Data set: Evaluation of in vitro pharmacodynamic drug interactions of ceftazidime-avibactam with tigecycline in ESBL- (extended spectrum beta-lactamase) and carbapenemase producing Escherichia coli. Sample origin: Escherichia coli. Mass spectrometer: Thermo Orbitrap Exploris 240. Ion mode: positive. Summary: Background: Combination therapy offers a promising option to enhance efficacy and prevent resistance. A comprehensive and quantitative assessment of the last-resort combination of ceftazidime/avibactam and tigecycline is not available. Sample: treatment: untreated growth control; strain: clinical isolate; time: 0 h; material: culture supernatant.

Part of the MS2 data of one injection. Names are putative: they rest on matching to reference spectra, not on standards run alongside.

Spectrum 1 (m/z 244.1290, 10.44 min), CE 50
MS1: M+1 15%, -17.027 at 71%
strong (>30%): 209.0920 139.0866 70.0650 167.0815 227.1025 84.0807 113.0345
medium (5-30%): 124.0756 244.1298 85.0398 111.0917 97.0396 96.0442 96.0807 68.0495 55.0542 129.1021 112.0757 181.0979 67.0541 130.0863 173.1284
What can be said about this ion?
Best ion formula, uncertain: C10H18N3O4+.
Fragment ions: m/z 55.0542 C4H7+; m/z 67.0541 C5H7+; m/z 68.0495 C4H6N+; m/z 70.0650 C4H8N+; m/z 84.0807 C5H10N+; m/z 85.0398 C3H5N2O+; m/z 96.0442 C5H6NO+; m/z 96.0807 C6H10N+; m/z 97.0396 C4H5N2O+; m/z 111.0917 C6H11N2+; m/z 112.0757 C6H10NO+; m/z 113.0345 C4H5N2O2+; m/z 124.0756 C7H10NO+; m/z 129.1021 C6H13N2O+; m/z 130.0863 C6H12NO2+; m/z 139.0866 C7H11N2O+; m/z 167.0815 C8H11N2O2+ loss of C2H7NO2; m/z 173.1284 C8H17N2O2+ loss of C2HNO2; m/z 181.0979 C9H13N2O2+ loss of CH5NO2; m/z 209.0920 C10H13N2O3+ loss of H2O + NH3; m/z 227.1025 C10H15N2O4+ loss of NH3; m/z 244.1298 precursor

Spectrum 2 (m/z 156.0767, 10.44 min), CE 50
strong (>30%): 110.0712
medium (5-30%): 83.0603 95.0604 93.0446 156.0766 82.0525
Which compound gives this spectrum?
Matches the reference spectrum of histidine. Formula C6H9N3O2, ion [M+H]+, structure NC(Cc1cnc[nH]1)C(=O)O.
Fragment ions: m/z 83.0603 C4H7N2+ (piece *Cc1cnc[nH]1); m/z 93.0446 C5H5N2+ loss of CH5NO2; m/z 95.0604 C5H7N2+ loss of CH3NO2; m/z 110.0712 C5H8N3+ histidine immonium; m/z 156.0766 precursor

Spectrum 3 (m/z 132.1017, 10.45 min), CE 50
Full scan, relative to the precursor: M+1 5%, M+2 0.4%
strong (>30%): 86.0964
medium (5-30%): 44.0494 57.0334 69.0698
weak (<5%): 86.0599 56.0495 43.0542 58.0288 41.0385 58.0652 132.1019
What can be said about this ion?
[M+H]+ of C6H13NO2. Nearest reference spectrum Leucine, CC(C)CC(N)C(=O)O; the fit is partial, so an isomer is as likely. Ambiguous: Norleucine (CCCCC(N)C(=O)O) fits too. Class: Organic acids and derivatives > Carboxylic acids and derivatives.
Fragment ions: m/z 41.0385 C3H5+ loss of C3H9NO2; m/z 43.0542 C3H7+ loss of C3H7NO2; m/z 44.0494 C2H6N+ loss of C4H8O2; m/z 69.0698 C5H9+ loss of CH5NO2; m/z 86.0964 C5H12N+ loss of CH2O2; m/z 132.1019 precursor

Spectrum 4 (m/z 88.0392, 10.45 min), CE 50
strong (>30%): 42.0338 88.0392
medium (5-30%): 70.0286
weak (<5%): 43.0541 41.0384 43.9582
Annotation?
Composition C3H6NO2+; not identified further. Class: Carboxylic acids and derivatives.
Fragment ions: m/z 42.0338 C2H4N+ loss of CH2O2; m/z 70.0286 C3H4NO+ loss of H2O; m/z 88.0392 precursor

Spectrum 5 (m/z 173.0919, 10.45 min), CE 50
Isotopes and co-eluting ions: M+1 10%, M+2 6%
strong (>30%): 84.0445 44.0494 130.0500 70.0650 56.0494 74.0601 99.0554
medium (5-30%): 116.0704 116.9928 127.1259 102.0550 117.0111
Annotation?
Composition C7H13N2O3+; not identified further. Class: Carboxylic acids and derivatives.
Fragment ions: m/z 44.0494 C2H6N+; m/z 56.0494 C3H6N+; m/z 70.0650 C4H8N+; m/z 74.0601 C3H8NO+ loss of C4H5NO2; m/z 84.0445 C4H6NO+ loss of C3H7NO2; m/z 99.0554 C4H7N2O+ loss of C3H6O2; m/z 102.0550 C4H8NO2+ loss of C3H5NO; m/z 116.0704 C5H10NO2+ loss of C2H3NO; m/z 130.0500 C5H8NO3+ loss of C2H5N
Ranked candidates for C7H14N2O4 [M+H-H2O]+: alanyl-threonine, CC(N)C(=O)NC(C(=O)O)C(C)O (25%); something else (75%)
